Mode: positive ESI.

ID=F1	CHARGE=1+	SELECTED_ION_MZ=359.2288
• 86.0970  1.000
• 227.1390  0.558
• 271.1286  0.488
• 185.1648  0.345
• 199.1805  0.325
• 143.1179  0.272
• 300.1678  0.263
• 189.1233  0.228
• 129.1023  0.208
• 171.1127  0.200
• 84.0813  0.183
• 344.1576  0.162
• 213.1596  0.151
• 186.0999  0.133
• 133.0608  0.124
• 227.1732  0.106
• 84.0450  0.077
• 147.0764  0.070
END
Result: C16H31N4O5+; most likely C16H30N4O5 as [M+H]+. No structure assigned. Class: Polypeptides. Confidence 0.95. Eluted at 127 s.
Annotated peaks: m/z 84.0450 C4H6NO+; m/z 84.0813 C5H10N+; m/z 86.0970 C5H12N+; m/z 129.1023 C6H13N2O+; m/z 133.0608 C4H9N2O3+; m/z 143.1179 C7H15N2O+; m/z 147.0764 C5H11N2O3+; m/z 171.1127 C8H15N2O2+; m/z 185.1648 C10H21N2O+; m/z 189.1233 C8H17N2O3+; m/z 199.1805 C11H23N2O+; m/z 213.1596 C11H21N2O2+; m/z 227.1390 C11H19N2O3+; m/z 271.1286 C12H19N2O5+ loss of C4H12N2; m/z 300.1678 C14H24N2O5+•

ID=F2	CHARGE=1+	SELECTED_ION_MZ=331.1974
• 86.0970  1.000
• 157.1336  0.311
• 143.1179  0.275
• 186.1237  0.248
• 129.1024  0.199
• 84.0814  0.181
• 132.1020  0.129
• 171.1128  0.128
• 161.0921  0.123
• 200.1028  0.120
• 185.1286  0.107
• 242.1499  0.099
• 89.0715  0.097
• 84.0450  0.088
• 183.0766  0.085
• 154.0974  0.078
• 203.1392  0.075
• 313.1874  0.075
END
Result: C14H27N4O5+; most likely C14H26N4O5 as [M+H]+. No structure assigned. Confidence 0.99. Eluted at 127 s.
Annotated peaks: m/z 84.0450 C4H6NO+; m/z 84.0814 C5H10N+; m/z 86.0970 C5H12N+; m/z 89.0715 C3H9N2O+; m/z 129.1024 C6H13N2O+; m/z 132.1020 C6H14NO2+; m/z 143.1179 C7H15N2O+; m/z 154.0974 C7H12N3O+; m/z 157.1336 C8H17N2O+; m/z 161.0921 C6H13N2O3+; m/z 171.1128 C8H15N2O2+; m/z 183.0766 C8H11N2O3+; m/z 185.1286 C9H17N2O2+; m/z 186.1237 C8H16N3O2+; m/z 200.1028 C8H14N3O3+; m/z 203.1392 C9H19N2O3+; m/z 242.1499 C11H20N3O3+ loss of C3H7NO2; m/z 313.1874 C14H25N4O4+ loss of H2O

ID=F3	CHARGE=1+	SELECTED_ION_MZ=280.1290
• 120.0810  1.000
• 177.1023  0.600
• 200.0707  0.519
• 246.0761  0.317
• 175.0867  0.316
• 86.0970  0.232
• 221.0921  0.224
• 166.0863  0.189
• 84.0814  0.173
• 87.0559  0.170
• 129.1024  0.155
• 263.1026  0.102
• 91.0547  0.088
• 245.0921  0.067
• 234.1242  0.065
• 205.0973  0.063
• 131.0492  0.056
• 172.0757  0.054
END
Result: asparaginyl-phenylalanine, C13H17N3O4, [M+H]+, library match (level 2). SMILES NC(=O)CC(N)C(=O)NC(Cc1ccccc1)C(=O)O Stereochemistry is not determined. Compound class: Carboxylic acids and derivatives. Eluted at 130 s.
Annotated peaks: m/z 84.0814 C5H10N+; m/z 86.0970 C5H12N+; m/z 87.0559 C3H7N2O+; m/z 91.0547 C7H7+ benzyl/tropylium; m/z 120.0810 C8H10N+ phenylalanine immonium; m/z 131.0492 C9H7O+; m/z 166.0863 C9H12NO2+ (piece *NC(Cc1ccccc1)C(=O)O); m/z 172.0757 C11H10NO+; m/z 175.0867 C10H11N2O+; m/z 177.1023 C10H13N2O+; m/z 200.0707 C12H10NO2+ loss of CH8N2O2; m/z 221.0921 C11H13N2O3+ (piece *C(N)C(=O)NC(Cc1ccccc1)C(=O)O); m/z 234.1242 C12H16N3O2+ loss of CH2O2; m/z 245.0921 C13H13N2O3+ loss of H2O + NH3; m/z 263.1026 C13H15N2O4+ loss of NH3

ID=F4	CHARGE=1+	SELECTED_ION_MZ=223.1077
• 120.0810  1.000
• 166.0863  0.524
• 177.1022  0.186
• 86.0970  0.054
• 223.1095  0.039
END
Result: [M+H]+, C11H14N2O3, NCC(=O)NC(Cc1ccccc1)C(=O)O, Glycyl-L-phenylalanine [level 2]. Compound class: Organic acids and derivatives / Carboxylic acids and derivatives. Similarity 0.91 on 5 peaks. Eluted at 133 s.
Annotated peaks: m/z 120.0810 C8H10N+ phenylalanine immonium; m/z 166.0863 C9H12NO2+ (piece *NC(Cc1ccccc1)C(=O)O); m/z 177.1022 C10H13N2O+ loss of CH2O2; m/z 223.1095 precursor

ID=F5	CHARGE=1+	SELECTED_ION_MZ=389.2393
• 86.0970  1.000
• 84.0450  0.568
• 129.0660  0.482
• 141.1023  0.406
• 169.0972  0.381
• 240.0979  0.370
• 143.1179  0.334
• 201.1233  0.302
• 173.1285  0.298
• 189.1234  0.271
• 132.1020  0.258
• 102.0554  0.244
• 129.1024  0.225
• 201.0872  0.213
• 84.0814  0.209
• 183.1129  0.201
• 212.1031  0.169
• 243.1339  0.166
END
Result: C17H33N4O6+; most likely C17H32N4O6 as [M+H]+. No structure assigned. Confidence 0.97. Eluted at 138 s.
Annotated peaks: m/z 84.0450 C4H6NO+; m/z 84.0814 C5H10N+; m/z 86.0970 C5H12N+; m/z 102.0554 C4H8NO2+; m/z 129.0660 C5H9N2O2+; m/z 129.1024 C6H13N2O+; m/z 132.1020 C6H14NO2+; m/z 141.1023 C7H13N2O+; m/z 143.1179 C7H15N2O+; m/z 169.0972 C8H13N2O2+; m/z 173.1285 C8H17N2O2+; m/z 183.1129 C9H15N2O2+; m/z 189.1234 C8H17N2O3+; m/z 201.0872 C8H13N2O4+; m/z 201.1233 C9H17N2O3+; m/z 212.1031 C9H14N3O3+; m/z 243.1339 C11H19N2O4+

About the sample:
Species named by the depositors: Lingulodinium
Acquired on: Q Exactive
Method: positive mode
Setting: coastal pier, red tide bloom
Material: seawater dissolved organic matter (PPL extracted)
Study: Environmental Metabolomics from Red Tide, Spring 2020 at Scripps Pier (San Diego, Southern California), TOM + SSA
Tags: DOM, TOM, Environmental Metabolomics, Sea Spray Aerosols, Red Tide, Dinoflagelate
Repository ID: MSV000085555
